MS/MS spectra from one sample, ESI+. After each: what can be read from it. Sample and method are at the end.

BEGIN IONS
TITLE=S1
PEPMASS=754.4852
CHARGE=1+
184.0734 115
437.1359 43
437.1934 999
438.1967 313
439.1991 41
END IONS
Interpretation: Unknown. Eluted at 4.9 min.

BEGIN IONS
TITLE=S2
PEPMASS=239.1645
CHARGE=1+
87.0446 412 C4H7O2+ (loss of C10H16O)
91.0557 157
95.0860 162 C7H11+ (loss of C7H12O3)
105.0703 329 C8H9+ (loss of C6H14O3)
119.0858 568 C9H11+ (loss of C5H12O3)
133.1013 251 C10H13+ (loss of C4H10O3)
151.0755 470 C9H11O2+ (loss of C5H12O)
158.0812 181
165.0910 187 C10H13O2+ (loss of C4H10O)
172.0968 735
175.1481 999 C13H19+ (loss of CH2O2 + H2O)
176.1516 172
203.1431 200 C14H19O+ (loss of 2 H2O)
221.1536 588 C14H21O2+ (loss of H2O)
END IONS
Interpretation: C14H23O3+; most likely C14H22O3 as [M+H]+. No structure assigned. (p = 0.91). Eluted at 4.4 min.
Structure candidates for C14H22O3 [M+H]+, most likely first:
- 3,4-Dimethyl-5-pentyl-2-furanpropanoic acid, CCCCCc1oc(CCC(=O)O)c(C)c1C 16%
- CC1(C)CCCC2(C)C=C(C(=O)O)C(O)CC12 9%
- CC1(C)CCCC2(C)C(O)C(C(=O)O)=CCC12 4%
- other 71%

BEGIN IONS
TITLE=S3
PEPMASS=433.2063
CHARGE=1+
83.0498 75 C5H7O+
95.0869 61
111.0444 147 C6H7O2+
129.0563 65
133.0650 101 C9H9O+
134.0703 67
155.0703 999 C8H11O3+
156.0736 118
173.0810 216 C8H13O4+
217.1105 202
361.3104 74
379.3275 54
389.1809 74 C18H29O9+ (loss of C2H4O)
433.2072 411 C20H33O10+ (precursor)
END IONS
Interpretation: Composition C20H33O10+; not identified further. This ion alone may not settle the call. (p = 0.94). Eluted at 4.8 min.

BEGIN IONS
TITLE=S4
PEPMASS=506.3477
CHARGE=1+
104.1073 55
119.0858 43 C9H11+
144.1019 91 C7H14NO2+
161.1325 61 C12H17+
184.0733 69
218.1387 40 C10H20NO4+
236.1491 992 C10H22NO5+
237.1524 131
331.1986 154
332.2020 34
365.2686 40 C22H37O4+ (loss of C7H11NO2)
488.3368 207 C29H46NO5+ (loss of H2O)
489.3402 82
506.3475 999 C29H48NO6+ (precursor)
END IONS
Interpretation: [M+H]+ of LDGTS 19:5, C29H47NO6 (rule-based lipid annotation). Eluted at 5.1 min.

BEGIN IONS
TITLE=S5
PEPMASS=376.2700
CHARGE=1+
81.0705 420 C6H9+
93.0704 231 C7H9+
107.0859 167 C8H11+
109.1015 181 C8H13+
135.1172 224 C10H15+
149.1347 483
159.1170 248 C12H15+
173.1199 362 C12H15N+•
177.1277 189 C12H17O+ (loss of C7H21NO5)
195.1380 999 C12H19O2+ (loss of C7H19NO4)
196.1445 168
213.1486 569 C12H21O3+ (loss of C7H17NO3)
277.2162 363 C18H29O2+ (loss of CH9NO4)
295.2269 232 C18H31O3+ (loss of CH7NO3)
END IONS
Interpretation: Composition C19H38NO6+; not identified further. (p = 0.96). Eluted at 4.5 min.

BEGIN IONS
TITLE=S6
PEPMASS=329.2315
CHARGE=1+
79.0556 250
81.0704 481 C6H9+
93.0712 298 C7H9+
95.0860 999 C7H11+
98.9847 810
99.0818 286 C6H11O+
107.0863 351 C8H11+
109.1027 259
123.1174 335 C9H15+
159.1037 357
265.2164 409 C17H29O2+ (loss of CH2O2 + H2O)
277.2170 384
311.2267 252
314.0781 700
END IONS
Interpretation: Composition C18H33O5+; not identified further. (p = 0.98). Eluted at 4.7 min.

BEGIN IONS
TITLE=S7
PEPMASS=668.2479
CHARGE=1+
137.0597 733 C8H9O2+
138.0632 60
147.0461 159
161.0597 574 C10H9O2+
162.0632 69
199.0751 193 C13H11O2+
231.0800 110
259.0753 140 C18H11O2+
260.0818 143
263.1064 120 C18H15O2+
291.1013 999 C19H15O3+
292.1053 302
323.1274 561 C20H19O4+
324.1311 140
END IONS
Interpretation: C38H38NO10+; most likely C38H34O10 as [M+NH4]+. No structure assigned. Likely class: 2-arylbenzofuran flavonoids. (p = 0.97). Eluted at 5.1 min.
Structure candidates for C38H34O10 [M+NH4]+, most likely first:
- COc1cc(C2Oc3c(OC)cc(C=CCOC(=O)C=Cc4ccc(O)cc4)cc3C2COC(=O)C=Cc2ccc(O)cc2)ccc1O (in silico) 16%
- COc1cc(C2Oc3c(ccc(C=CCOC(=O)C=Cc4ccc(O)cc4)c3OC)C2COC(=O)C=Cc2ccc(O)cc2)ccc1O (in silico) 3%
- other 81%

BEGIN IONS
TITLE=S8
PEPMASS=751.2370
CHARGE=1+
105.0704 219 C8H9+
133.0667 232
147.0461 414
161.0597 999 C10H9O2+
176.0446 232 C8H9NaO3+•
184.0495 164 C10H9NaO2+•
185.0597 122 C12H9O2+
191.0709 216 C11H11O3+
193.0865 329 C11H13O3+
215.0679 611 C11H12NaO3+
231.0633 206 C11H12NaO4+
395.1096 263
587.1885 291
588.2026 128 C33H32O10+•
END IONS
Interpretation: C40H40NaO13+; most likely C40H40O13 as [M+Na]+. No structure assigned. (p = 0.94). Eluted at 4.8 min.

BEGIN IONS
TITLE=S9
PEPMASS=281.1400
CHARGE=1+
81.0713 88
83.0497 117 C5H7O+ (loss of C10H14O4)
85.0298 111
87.0457 59
95.0862 144 C7H11+ (loss of C8H10O5)
107.0859 507 C8H11+ (loss of C7H10O5)
108.0906 61
109.1029 72
111.0445 122 C6H7O2+ (loss of C9H14O3)
119.0872 84
129.0549 96 C6H9O3+ (loss of C9H12O2)
135.0805 999 C9H11O+ (loss of C6H10O4)
136.0840 135
147.0672 78
END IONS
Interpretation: Composition C15H21O5+; not identified further. (p = 0.99). Eluted at 4.9 min.
Structure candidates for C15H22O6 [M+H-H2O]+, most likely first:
- Cc1ccc(C2OC(CO)C(O)C(C(O)CO)O2)cc1C 9%
- Cc1ccc(C2OCC(O)C(C(O)C(O)CO)O2)c(C)c1 5%
- other 86%

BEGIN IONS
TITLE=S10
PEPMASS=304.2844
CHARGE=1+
88.0762 66 C4H10NO+
90.9779 12
95.0870 24
101.0611 25 C5H9O2+
107.0869 19 C8H11+ (loss of C9H27NO3)
109.1026 13
118.0878 32
122.0829 71
186.1150 25
256.2391 19
256.2632 361 C16H34NO+ (loss of CH4O2)
257.2665 65
286.2778 30
304.2845 999 C17H38NO3+ (precursor)
END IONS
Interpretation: Composition C17H38NO3+; not identified further. (p = 0.91). Eluted at 4.8 min.

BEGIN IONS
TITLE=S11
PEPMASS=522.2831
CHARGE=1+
79.0549 31
81.0705 154 C6H9+
83.0861 68 C6H11+
88.0398 48 C3H6NO2+
93.0704 47 C7H9+
95.0860 145 C7H11+
97.1017 42 C7H13+
107.0860 36
109.1015 66 C8H13+
121.1014 34
123.1171 38
184.0734 66 C5H15NO4P+
337.2736 999 C21H37O3+ (loss of C3H8NO6P)
338.2770 276
END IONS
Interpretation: Composition C24H45NO9P+; not identified further. Likely class: Glycerophospholipids. (p = 0.99). Eluted at 5.0 min.

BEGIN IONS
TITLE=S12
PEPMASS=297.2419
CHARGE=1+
79.0548 180 C6H7+
81.0705 662 C6H9+
93.0704 320 C7H9+
95.0860 606 C7H11+
107.0860 213 C8H11+ (loss of C10H22O3)
109.1015 355 C8H13+ (loss of C10H20O3)
121.1014 464 C9H13+ (loss of C9H20O3)
123.1170 244 C9H15+ (loss of C9H18O3)
135.1169 165 C10H15+ (loss of C8H18O3)
139.1118 319 C9H15O+ (loss of C9H18O2)
261.2213 391 C18H29O+ (loss of 2 H2O)
279.2317 999 C18H31O2+ (loss of H2O)
280.2346 229
280.2635 570
END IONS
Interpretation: Composition C18H33O3+; not identified further. (p = 1.00). Eluted at 4.9 min.

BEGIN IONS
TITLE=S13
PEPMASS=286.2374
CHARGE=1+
81.0712 254 C6H9+
88.0763 407 C4H10NO+ (loss of C12H22O2)
93.0709 125 C7H9+ (loss of C9H23NO3)
95.0868 191 C7H11+ (loss of C9H21NO3)
102.0567 88
106.0867 999 C4H12NO2+ (loss of C12H20O)
107.0865 81 C8H11+ (loss of C8H21NO3)
109.1022 130 C8H13+ (loss of C8H19NO3)
116.0722 308
121.1028 90
123.1178 119 C9H15+ (loss of C7H17NO3)
133.1019 80 C10H13+ (loss of C6H19NO3)
195.1768 136
223.1715 124
END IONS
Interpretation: Composition C16H32NO3+; not identified further. (p = 0.99). Eluted at 4.6 min.

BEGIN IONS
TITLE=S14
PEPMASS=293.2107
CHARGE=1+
81.0705 176 C6H9+
93.0704 142 C7H9+
95.0860 161 C7H11+ (loss of C11H18O3)
105.0714 153
107.0859 149 C8H11+ (loss of C10H18O3)
109.1015 115 C8H13+ (loss of C10H16O3)
119.0872 134
131.0873 123
133.1012 200 C10H13+ (loss of C8H16O3)
147.1167 165 C11H15+ (loss of C7H14O3)
149.0234 116
257.1898 144 C18H25O+ (loss of 2 H2O)
275.2004 999 C18H27O2+ (loss of H2O)
276.2039 283
END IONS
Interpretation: Composition C18H29O3+; not identified further. (p = 1.00). Eluted at 5.0 min.

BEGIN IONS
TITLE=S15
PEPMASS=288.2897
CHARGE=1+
81.0708 21 C6H9+
83.0862 158 C6H11+
85.1025 15
88.0763 125
90.9781 79
95.0871 14
101.0976 25
106.0867 236
109.0299 16
123.1179 13 C9H15+ (loss of C8H23NO2)
127.0398 12
220.9383 28
242.2522 42
288.2897 999 C17H38NO2+ (precursor)
END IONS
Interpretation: Composition C17H38NO2+; not identified further. (p = 0.97). Eluted at 4.5 min.

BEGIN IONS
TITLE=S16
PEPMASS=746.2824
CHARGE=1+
119.0497 72 C8H7O+
147.0441 999 C9H7O2+
148.0475 102
167.0705 81 C9H11O3+
229.0895 66
231.1017 62 C14H15O3+
291.1068 42
319.1015 52
323.1318 46
351.1237 96 C21H19O5+
352.1352 41 C24H18NO2+
368.1269 59
383.1490 526 C22H23O6+
384.1519 171
END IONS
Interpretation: C40H44NO13+; most likely C40H40O13 as [M+NH4]+. No structure assigned. (p = 0.99). Eluted at 4.4 min.
Structure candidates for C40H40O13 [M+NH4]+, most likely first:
- COc1cc(C2OC(c3cc(OC)c(O)c(OC)c3)C(COC(=O)C=Cc3ccc(O)cc3)C2COC(=O)C=Cc2ccc(O)cc2)cc(OC)c1O 30%
- COc1cc(C2OC(c3cc(OC)c(O)c(OC)c3)C(COC(=O)C=Cc3ccc(O)cc3)C2COC(=O)C=Cc2ccc(O)cc2)cc(CO)c1O 7%
- other 63%

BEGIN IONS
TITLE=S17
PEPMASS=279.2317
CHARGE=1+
81.0705 865 C6H9+ (loss of C12H22O2)
93.0714 166
95.0860 860 C7H11+ (loss of C11H20O2)
107.0859 626 C8H11+ (loss of C10H20O2)
109.1015 432 C8H13+ (loss of C10H18O2)
119.0859 153 C9H11+ (loss of C9H20O2)
121.1015 183 C9H13+ (loss of C9H18O2)
123.1184 203
135.0805 999 C9H11O+ (loss of C9H20O)
135.1169 170 C10H15+ (loss of C8H16O2)
137.1326 174 C10H17+ (loss of C8H14O2)
149.0235 224
261.2255 161
279.2314 819 C18H31O2+ (precursor)
END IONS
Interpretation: Composition C18H31O2+; not identified further. (p = 1.00). Eluted at 4.9 min.

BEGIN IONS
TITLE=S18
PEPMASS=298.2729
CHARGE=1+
81.0705 289 C6H9+
83.0861 171 C6H11+
93.0705 132 C7H9+
95.0860 287 C7H11+
97.1027 125
107.0859 201 C8H11+ (loss of C10H25NO2)
109.1028 140
121.1015 146 C9H13+ (loss of C9H23NO2)
135.0806 231 C9H11O+ (loss of C9H25NO)
195.0652 434
250.2571 129
279.2366 146
280.2632 999 C18H34NO+ (loss of H2O)
281.2669 268
END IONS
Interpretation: Composition C18H36NO2+; not identified further. (p = 0.92). Eluted at 4.9 min.

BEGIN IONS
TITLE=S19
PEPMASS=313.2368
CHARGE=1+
81.0705 161 C6H9+
93.0705 97 C7H9+
95.0870 167
99.0809 94 C6H11O+
107.0871 76
109.1015 110 C8H13+
121.1014 90 C9H13+ (loss of C9H20O4)
151.1119 125 C10H15O+ (loss of C8H18O3)
277.2161 543 C18H29O2+ (loss of 2 H2O)
278.2195 147
279.2318 107
283.0963 113
295.2266 999 C18H31O3+ (loss of H2O)
296.2300 275
END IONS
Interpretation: C18H33O4+; most likely C18H32O4 as [M+H]+. No structure assigned. (p = 0.81). Eluted at 4.9 min.

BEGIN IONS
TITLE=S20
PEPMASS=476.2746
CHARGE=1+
81.0713 64
95.0859 56 C7H11+
104.1085 103
109.1017 37 C8H13+
120.9663 145
176.9948 42
195.0028 113 C3H9NaO6P+
313.2734 286 C19H37O3+ (loss of C2H7NNaO4P)
314.2769 84
337.2736 260
415.2216 267 C19H37NaO6P+ (loss of C2H7NO)
416.2256 69
433.2325 999 C19H39NaO7P+ (loss of C2H5N)
434.2359 258
END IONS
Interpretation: [M+Na]+ of C21H44NO7P. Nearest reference: LPE 16:0; the fit is partial. Belongs to lysophosphatidylethanolamine. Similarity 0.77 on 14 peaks. Eluted at 5.2 min.

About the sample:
Organism: Zea mays
Instrument: Q-Exactive
Run details: method: Q-Exactive LC-MS/MS; health: healthy
Title: 3D-Maize I
MassIVE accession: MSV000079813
